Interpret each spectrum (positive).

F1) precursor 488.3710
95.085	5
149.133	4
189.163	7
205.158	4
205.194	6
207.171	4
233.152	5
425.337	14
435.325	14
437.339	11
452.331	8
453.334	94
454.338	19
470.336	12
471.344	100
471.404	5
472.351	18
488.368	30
Likely formula C30H46O4 ([M+NH4]+, ion C30H50NO4+). Retention 591 s.
Peak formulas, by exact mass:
- 95.085 C7H11+
- 205.158 C14H21O+
- 205.194 C15H25+
- 233.152 C15H21O2+
- 425.337 C29H45O2+ loss of CH5NO2
- 435.325 C30H43O2+ loss of 2 H2O + NH3
- 453.334 C30H45O3+ loss of H2O + NH3
- 471.344 C30H47O4+ loss of NH3
- 488.368 C30H50NO4+ precursor

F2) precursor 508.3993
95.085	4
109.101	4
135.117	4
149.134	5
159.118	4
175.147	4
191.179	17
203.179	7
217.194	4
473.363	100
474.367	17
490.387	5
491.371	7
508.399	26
Likely formula C30H50O5 ([M+NH4]+, ion C30H54NO5+). Retention 586 s.
Peak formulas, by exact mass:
- 95.085 C7H11+
- 109.101 C8H13+
- 159.118 C12H15+
- 175.147 C13H19+
- 217.194 C16H25+
- 473.363 C30H49O4+ loss of H2O + NH3
- 490.387 C30H52NO4+ loss of H2O
- 491.371 C30H51O5+ loss of NH3
- 508.399 C30H54NO5+ precursor

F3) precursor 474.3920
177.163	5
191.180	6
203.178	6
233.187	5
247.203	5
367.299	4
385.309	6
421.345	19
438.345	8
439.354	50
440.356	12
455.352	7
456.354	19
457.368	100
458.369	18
Likely formula C30H48O3 ([M+NH4]+, ion C30H52NO3+). Retention 612 s.
Peak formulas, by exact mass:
- 233.187 C16H25O+
- 247.203 C17H27O+
- 385.309 C26H41O2+ loss of C4H11NO
- 421.345 C30H45O+ loss of 2 H2O + NH3
- 439.354 C30H47O2+ loss of H2O + NH3
- 457.368 C30H49O3+ loss of NH3

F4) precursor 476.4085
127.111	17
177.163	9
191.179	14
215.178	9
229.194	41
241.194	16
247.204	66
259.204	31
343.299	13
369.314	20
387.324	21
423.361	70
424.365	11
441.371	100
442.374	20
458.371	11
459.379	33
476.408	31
Likely formula C30H50O3 ([M+NH4]+, ion C30H54NO3+). Retention 599 s.
Peak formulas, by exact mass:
- 127.111 C8H15O+
- 215.178 C16H23+
- 229.194 C17H25+
- 241.194 C18H25+
- 247.204 C17H27O+
- 259.204 C18H27O+
- 343.299 C24H39O+
- 387.324 C26H43O2+ loss of C4H11NO
- 423.361 C30H47O+ loss of 2 H2O + NH3
- 441.371 C30H49O2+ loss of H2O + NH3
- 459.379 C30H51O3+ loss of NH3
- 476.408 C30H54NO3+ precursor

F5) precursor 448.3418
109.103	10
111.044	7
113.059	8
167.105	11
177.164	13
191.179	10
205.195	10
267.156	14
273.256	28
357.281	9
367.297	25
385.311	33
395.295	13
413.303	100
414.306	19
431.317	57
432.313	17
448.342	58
The ion is C27H46NO4+. Retention 608 s.
Peak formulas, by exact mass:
- 109.103 C8H13+
- 111.044 C6H7O2+
- 113.059 C6H9O2+
- 167.105 C10H15O2+
- 205.195 C15H25+
- 267.156 C15H23O4+
- 273.256 C20H33+
- 357.281 C24H37O2+ loss of C3H9NO2
- 367.297 C26H39O+ loss of CH7NO3
- 385.311 C26H41O2+ loss of CH5NO2
- 395.295 C27H39O2+ loss of 2 H2O + NH3
- 413.303 C27H41O3+ loss of H2O + NH3
- 431.317 C27H43O4+ loss of NH3
- 432.313 C26H42NO4+ loss of CH4
- 448.342 C27H46NO4+ precursor

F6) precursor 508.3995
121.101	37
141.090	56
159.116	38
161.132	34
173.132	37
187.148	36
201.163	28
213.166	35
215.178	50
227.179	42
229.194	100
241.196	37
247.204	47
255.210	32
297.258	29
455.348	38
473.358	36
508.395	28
Likely formula C30H50O5 ([M+NH4]+, ion C30H54NO5+). Retention 616 s.
Peak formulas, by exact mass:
- 141.090 C8H13O2+
- 159.116 C12H15+
- 173.132 C13H17+
- 187.148 C14H19+
- 201.163 C15H21+
- 213.166 C16H21+
- 215.178 C16H23+
- 227.179 C17H23+
- 229.194 C17H25+
- 241.196 C18H25+
- 247.204 C17H27O+
- 255.210 C19H27+
- 455.348 C30H47O3+ loss of 2 H2O + NH3
- 473.358 C30H49O4+ loss of H2O + NH3
- 508.395 C30H54NO5+ precursor

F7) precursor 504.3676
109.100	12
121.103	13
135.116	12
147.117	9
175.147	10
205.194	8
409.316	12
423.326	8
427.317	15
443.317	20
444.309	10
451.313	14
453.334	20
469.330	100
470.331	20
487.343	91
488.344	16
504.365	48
Likely formula C30H46O5 ([M+NH4]+, ion C30H50NO5+). Retention 597 s.
Peak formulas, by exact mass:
- 109.100 C8H13+
- 147.117 C11H15+
- 175.147 C13H19+
- 205.194 C15H25+
- 423.326 C29H43O2+ loss of CH7NO3
- 427.317 C28H43O3+ loss of C2H7NO2
- 443.317 C28H43O4+ loss of C2H7NO
- 444.309 C27H42NO4+ loss of C3H8O
- 469.330 C30H45O4+ loss of H2O + NH3
- 487.343 C30H47O5+ loss of NH3
- 504.365 C30H50NO5+ precursor

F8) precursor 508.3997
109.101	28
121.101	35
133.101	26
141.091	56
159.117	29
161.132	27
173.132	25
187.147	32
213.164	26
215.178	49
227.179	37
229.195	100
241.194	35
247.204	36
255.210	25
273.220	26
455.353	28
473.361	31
Likely formula C30H50O5 ([M+NH4]+, ion C30H54NO5+). Retention 617 s.
Peak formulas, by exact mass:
- 109.101 C8H13+
- 133.101 C10H13+
- 141.091 C8H13O2+
- 159.117 C12H15+
- 173.132 C13H17+
- 187.147 C14H19+
- 213.164 C16H21+
- 215.178 C16H23+
- 227.179 C17H23+
- 229.195 C17H25+
- 241.194 C18H25+
- 247.204 C17H27O+
- 255.210 C19H27+
- 273.220 C19H29O+
- 455.353 C30H47O3+ loss of 2 H2O + NH3
- 473.361 C30H49O4+ loss of H2O + NH3

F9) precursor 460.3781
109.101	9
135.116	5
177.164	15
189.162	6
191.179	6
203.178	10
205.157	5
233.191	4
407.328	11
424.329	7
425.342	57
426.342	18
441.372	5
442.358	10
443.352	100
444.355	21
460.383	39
The ion is C29H50NO3+. Retention 587 s.
Peak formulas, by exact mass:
- 109.101 C8H13+
- 205.157 C14H21O+
- 233.191 C16H25O+
- 407.328 C29H43O+ loss of 2 H2O + NH3
- 425.342 C29H45O2+ loss of H2O + NH3
- 443.352 C29H47O3+ loss of NH3

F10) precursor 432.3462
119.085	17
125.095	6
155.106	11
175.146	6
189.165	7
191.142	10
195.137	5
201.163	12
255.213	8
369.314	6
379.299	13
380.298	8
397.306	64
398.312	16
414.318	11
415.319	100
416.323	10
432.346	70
The ion is C27H46NO3+. Retention 602 s.
Peak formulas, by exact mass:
- 119.085 C9H11+
- 125.095 C8H13O+
- 155.106 C9H15O2+
- 191.142 C13H19O+
- 195.137 C12H19O2+
- 201.163 C15H21+
- 369.314 C26H41O+ loss of CH5NO2
- 379.299 C27H39O+ loss of 2 H2O + NH3
- 380.298 C26H38NO+ loss of CH8O2
- 397.306 C27H41O2+ loss of H2O + NH3
- 415.319 C27H43O3+ loss of NH3
- 432.346 C27H46NO3+ precursor

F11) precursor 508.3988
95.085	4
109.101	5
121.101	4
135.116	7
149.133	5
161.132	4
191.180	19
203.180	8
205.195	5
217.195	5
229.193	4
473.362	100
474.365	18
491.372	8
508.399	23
Likely formula C30H50O5 ([M+NH4]+, ion C30H54NO5+). Retention 585 s.
Peak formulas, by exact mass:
- 95.085 C7H11+
- 109.101 C8H13+
- 205.195 C15H25+
- 217.195 C16H25+
- 229.193 C17H25+
- 473.362 C30H49O4+ loss of H2O + NH3
- 491.372 C30H51O5+ loss of NH3
- 508.399 C30H54NO5+ precursor

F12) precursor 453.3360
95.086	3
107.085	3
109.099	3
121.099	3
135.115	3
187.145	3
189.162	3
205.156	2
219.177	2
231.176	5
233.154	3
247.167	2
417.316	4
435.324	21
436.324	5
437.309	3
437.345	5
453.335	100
The ion is C30H45O3+. Retention 604 s.
Peak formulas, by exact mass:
- 95.086 C7H11+
- 107.085 C8H11+
- 109.099 C8H13+
- 205.156 C14H21O+
- 231.176 C16H23O+
- 233.154 C15H21O2+
- 247.167 C16H23O2+
- 417.316 C30H41O+ loss of 2 H2O
- 435.324 C30H43O2+ loss of H2O
- 437.309 C29H41O3+ loss of CH4
- 453.335 C30H45O3+ precursor
Candidates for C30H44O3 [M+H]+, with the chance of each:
- 0.06 C=C(C=O)C1CCC2(C)C(=O)CC3(C)C(CCC4C5(C)CCC(=O)C(C)(C)C5CCC43C)C12
- 0.06 CC(=CC=CC(C)C1CCC2(C)C3CCC4C(C)(C)C(=O)CCC45CC35CCC12C)C(=O)O
- 0.05 C=C(C1CC=C(C)C(=O)O1)C1CCC2(C)C1CCC1C3(C)CCC(=O)C(C)(C)C3CCC12C
- 0.03 lucialdehyde B, CC(C=O)=CCCC(C)C1CCC2(C)C3=C(CCC12C)C1(C)CCC(=O)C(C)(C)C1CC3=O
- 0.80 something else

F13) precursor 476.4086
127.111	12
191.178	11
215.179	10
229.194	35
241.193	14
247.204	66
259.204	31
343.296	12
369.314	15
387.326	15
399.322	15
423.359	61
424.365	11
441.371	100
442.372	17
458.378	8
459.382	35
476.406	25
The ion is C30H54NO3+. Retention 603 s.
Peak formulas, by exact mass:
- 127.111 C8H15O+
- 215.179 C16H23+
- 229.194 C17H25+
- 241.193 C18H25+
- 247.204 C17H27O+
- 259.204 C18H27O+
- 343.296 C24H39O+
- 387.326 C26H43O2+ loss of C4H11NO
- 399.322 C27H43O2+ loss of C3H11NO
- 423.359 C30H47O+ loss of 2 H2O + NH3
- 441.371 C30H49O2+ loss of H2O + NH3
- 459.382 C30H51O3+ loss of NH3
- 476.406 C30H54NO3+ precursor

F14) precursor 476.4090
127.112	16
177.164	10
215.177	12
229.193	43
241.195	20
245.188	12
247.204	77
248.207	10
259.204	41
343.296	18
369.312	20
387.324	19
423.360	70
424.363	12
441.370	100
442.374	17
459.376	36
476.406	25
Likely formula C30H50O3 ([M+NH4]+, ion C30H54NO3+). Retention 600 s.
Peak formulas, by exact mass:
- 127.112 C8H15O+
- 215.177 C16H23+
- 229.193 C17H25+
- 241.195 C18H25+
- 245.188 C17H25O+
- 247.204 C17H27O+
- 259.204 C18H27O+
- 343.296 C24H39O+
- 387.324 C26H43O2+ loss of C4H11NO
- 423.360 C30H47O+ loss of 2 H2O + NH3
- 441.370 C30H49O2+ loss of H2O + NH3
- 476.406 C30H54NO3+ precursor

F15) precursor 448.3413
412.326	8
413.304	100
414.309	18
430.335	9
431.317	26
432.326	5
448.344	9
Likely formula C27H42O4 ([M+NH4]+, ion C27H46NO4+). Retention 586 s.
Peak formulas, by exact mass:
- 413.304 C27H41O3+ loss of H2O + NH3
- 430.335 C27H44NO3+ loss of H2O
- 431.317 C27H43O4+ loss of NH3
- 448.344 C27H46NO4+ precursor

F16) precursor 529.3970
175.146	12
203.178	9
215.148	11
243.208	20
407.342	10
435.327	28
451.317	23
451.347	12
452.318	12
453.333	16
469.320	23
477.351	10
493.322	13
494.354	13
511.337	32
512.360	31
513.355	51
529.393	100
No annotation. Retention 606 s.

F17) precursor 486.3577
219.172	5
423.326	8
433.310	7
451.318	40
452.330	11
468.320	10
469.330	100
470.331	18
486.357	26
Likely formula C30H44O4 ([M+NH4]+, ion C30H48NO4+). Likely class: Prenol lipids. Retention 581 s.
Peak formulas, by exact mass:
- 219.172 C15H23O+
- 423.326 C29H43O2+ loss of CH5NO2
- 433.310 C30H41O2+ loss of 2 H2O + NH3
- 451.318 C30H43O3+ loss of H2O + NH3
- 469.330 C30H45O4+ loss of NH3
- 486.357 C30H48NO4+ precursor

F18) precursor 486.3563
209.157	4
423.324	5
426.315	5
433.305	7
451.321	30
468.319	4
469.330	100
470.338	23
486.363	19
Likely formula C30H44O4 ([M+NH4]+, ion C30H48NO4+). Retention 597 s.
Peak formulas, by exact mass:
- 423.324 C29H43O2+ loss of CH5NO2
- 433.305 C30H41O2+ loss of 2 H2O + NH3
- 451.321 C30H43O3+ loss of H2O + NH3
- 469.330 C30H45O4+ loss of NH3

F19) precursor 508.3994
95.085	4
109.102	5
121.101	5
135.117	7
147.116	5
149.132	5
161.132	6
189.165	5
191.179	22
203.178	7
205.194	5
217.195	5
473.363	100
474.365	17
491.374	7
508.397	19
Likely formula C30H50O5 ([M+NH4]+, ion C30H54NO5+). Retention 582 s.
Peak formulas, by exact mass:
- 95.085 C7H11+
- 109.102 C8H13+
- 147.116 C11H15+
- 205.194 C15H25+
- 217.195 C16H25+
- 473.363 C30H49O4+ loss of H2O + NH3
- 491.374 C30H51O5+ loss of NH3
- 508.397 C30H54NO5+ precursor

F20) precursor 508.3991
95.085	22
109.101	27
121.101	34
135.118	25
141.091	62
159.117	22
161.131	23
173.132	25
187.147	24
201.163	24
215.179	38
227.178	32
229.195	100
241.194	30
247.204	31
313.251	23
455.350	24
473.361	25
Likely formula C30H50O5 ([M+NH4]+, ion C30H54NO5+). Retention 617 s.
Peak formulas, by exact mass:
- 95.085 C7H11+
- 109.101 C8H13+
- 141.091 C8H13O2+
- 159.117 C12H15+
- 173.132 C13H17+
- 187.147 C14H19+
- 201.163 C15H21+
- 215.179 C16H23+
- 227.178 C17H23+
- 229.195 C17H25+
- 241.194 C18H25+
- 247.204 C17H27O+
- 455.350 C30H47O3+ loss of 2 H2O + NH3
- 473.361 C30H49O4+ loss of H2O + NH3

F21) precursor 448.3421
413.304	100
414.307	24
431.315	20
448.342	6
Likely formula C27H42O4 ([M+NH4]+, ion C27H46NO4+). Retention 593 s.
Peak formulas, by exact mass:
- 413.304 C27H41O3+ loss of H2O + NH3
- 431.315 C27H43O4+ loss of NH3
- 448.342 C27H46NO4+ precursor

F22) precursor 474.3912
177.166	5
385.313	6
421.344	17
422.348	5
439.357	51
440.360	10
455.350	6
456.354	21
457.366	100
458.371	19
Likely formula C30H48O3 ([M+NH4]+, ion C30H52NO3+). Retention 613 s.
Peak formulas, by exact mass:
- 385.313 C26H41O2+ loss of C4H11NO
- 421.344 C30H45O+ loss of 2 H2O + NH3
- 439.357 C30H47O2+ loss of H2O + NH3
- 457.366 C30H49O3+ loss of NH3

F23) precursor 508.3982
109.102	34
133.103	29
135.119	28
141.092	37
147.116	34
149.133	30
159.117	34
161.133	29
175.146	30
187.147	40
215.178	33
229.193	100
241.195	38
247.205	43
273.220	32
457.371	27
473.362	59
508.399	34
Likely formula C30H50O5 ([M+NH4]+, ion C30H54NO5+). Retention 615 s.
Peak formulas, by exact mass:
- 109.102 C8H13+
- 133.103 C10H13+
- 141.092 C8H13O2+
- 147.116 C11H15+
- 159.117 C12H15+
- 175.146 C13H19+
- 187.147 C14H19+
- 215.178 C16H23+
- 229.193 C17H25+
- 241.195 C18H25+
- 247.205 C17H27O+
- 273.220 C19H29O+
- 473.362 C30H49O4+ loss of H2O + NH3
- 508.399 C30H54NO5+ precursor

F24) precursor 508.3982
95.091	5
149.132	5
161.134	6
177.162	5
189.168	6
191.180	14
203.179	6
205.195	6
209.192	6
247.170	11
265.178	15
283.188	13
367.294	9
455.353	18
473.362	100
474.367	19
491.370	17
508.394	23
The ion is C30H54NO5+. Retention 596 s.
Peak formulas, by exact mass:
- 205.195 C15H25+
- 209.192 C14H25O+
- 247.170 C16H23O2+
- 265.178 C16H25O3+
- 283.188 C16H27O4+
- 455.353 C30H47O3+ loss of 2 H2O + NH3
- 473.362 C30H49O4+ loss of H2O + NH3
- 491.370 C30H51O5+ loss of NH3
- 508.394 C30H54NO5+ precursor

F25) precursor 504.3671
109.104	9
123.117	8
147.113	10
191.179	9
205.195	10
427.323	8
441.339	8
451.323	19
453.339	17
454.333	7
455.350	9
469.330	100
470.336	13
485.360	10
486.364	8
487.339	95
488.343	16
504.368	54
Likely formula C30H46O5 ([M+NH4]+, ion C30H50NO5+). Retention 581 s.
Peak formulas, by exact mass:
- 205.195 C15H25+
- 427.323 C28H43O3+ loss of C2H7NO2
- 441.339 C29H45O3+ loss of CH5NO2
- 451.323 C30H43O3+ loss of 2 H2O + NH3
- 454.333 C29H44NO3+ loss of CH6O2
- 469.330 C30H45O4+ loss of H2O + NH3
- 487.339 C30H47O5+ loss of NH3
- 504.368 C30H50NO5+ precursor

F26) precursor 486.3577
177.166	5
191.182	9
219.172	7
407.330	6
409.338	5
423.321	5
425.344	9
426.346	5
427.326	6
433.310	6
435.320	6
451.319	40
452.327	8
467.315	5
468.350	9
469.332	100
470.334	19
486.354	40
Likely formula C30H44O4 ([M+NH4]+, ion C30H48NO4+). Retention 614 s.
Peak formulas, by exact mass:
- 219.172 C15H23O+
- 407.330 C29H43O+ loss of CH5NO3
- 423.321 C29H43O2+ loss of CH5NO2
- 425.344 C29H45O2+ loss of CH3NO2
- 433.310 C30H41O2+ loss of 2 H2O + NH3
- 451.319 C30H43O3+ loss of H2O + NH3
- 468.350 C30H46NO3+ loss of H2O
- 469.332 C30H45O4+ loss of NH3
- 486.354 C30H48NO4+ precursor

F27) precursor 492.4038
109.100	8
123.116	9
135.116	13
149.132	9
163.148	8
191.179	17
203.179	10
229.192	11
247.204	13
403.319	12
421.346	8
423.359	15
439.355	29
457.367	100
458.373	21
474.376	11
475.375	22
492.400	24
The ion is C30H54NO4+. Retention 591 s.
Peak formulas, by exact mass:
- 109.100 C8H13+
- 229.192 C17H25+
- 247.204 C17H27O+
- 403.319 C26H43O3+ loss of C4H11NO
- 421.346 C30H45O+ loss of H9NO3
- 439.355 C30H47O2+ loss of 2 H2O + NH3
- 457.367 C30H49O3+ loss of H2O + NH3
- 475.375 C30H51O4+ loss of NH3
- 492.400 C30H54NO4+ precursor

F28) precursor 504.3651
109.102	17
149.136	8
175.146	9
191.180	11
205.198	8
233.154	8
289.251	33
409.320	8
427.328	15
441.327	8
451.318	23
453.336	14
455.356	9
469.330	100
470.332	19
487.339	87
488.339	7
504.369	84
Likely formula C30H46O5 ([M+NH4]+, ion C30H50NO5+). Retention 605 s.
Peak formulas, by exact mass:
- 109.102 C8H13+
- 175.146 C13H19+
- 233.154 C15H21O2+
- 289.251 C20H33O+
- 451.318 C30H43O3+ loss of 2 H2O + NH3
- 469.330 C30H45O4+ loss of H2O + NH3
- 487.339 C30H47O5+ loss of NH3
- 488.339 C29H46NO5+ loss of CH4
- 504.369 C30H50NO5+ precursor

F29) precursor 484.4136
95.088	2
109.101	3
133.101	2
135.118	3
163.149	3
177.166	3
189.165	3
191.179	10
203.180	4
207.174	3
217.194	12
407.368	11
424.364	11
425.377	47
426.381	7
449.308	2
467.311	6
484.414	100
Ion formula probably C32H54NO2+. Likely class: Prenol lipids. Retention 608 s.
Peak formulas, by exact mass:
- 109.101 C8H13+
- 133.101 C10H13+
- 207.174 C14H23O+
- 217.194 C16H25+
- 407.368 C30H47+ loss of C2H7NO2
- 425.377 C30H49O+ loss of C2H5NO
- 484.414 C32H54NO2+ precursor

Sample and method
Sample origin: Euphorbia fiherenensis
Mass spectrometer: Maxis II q-TOF
Preparation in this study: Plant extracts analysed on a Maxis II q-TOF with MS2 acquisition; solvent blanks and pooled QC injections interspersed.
Data set: Various plant parts
MassIVE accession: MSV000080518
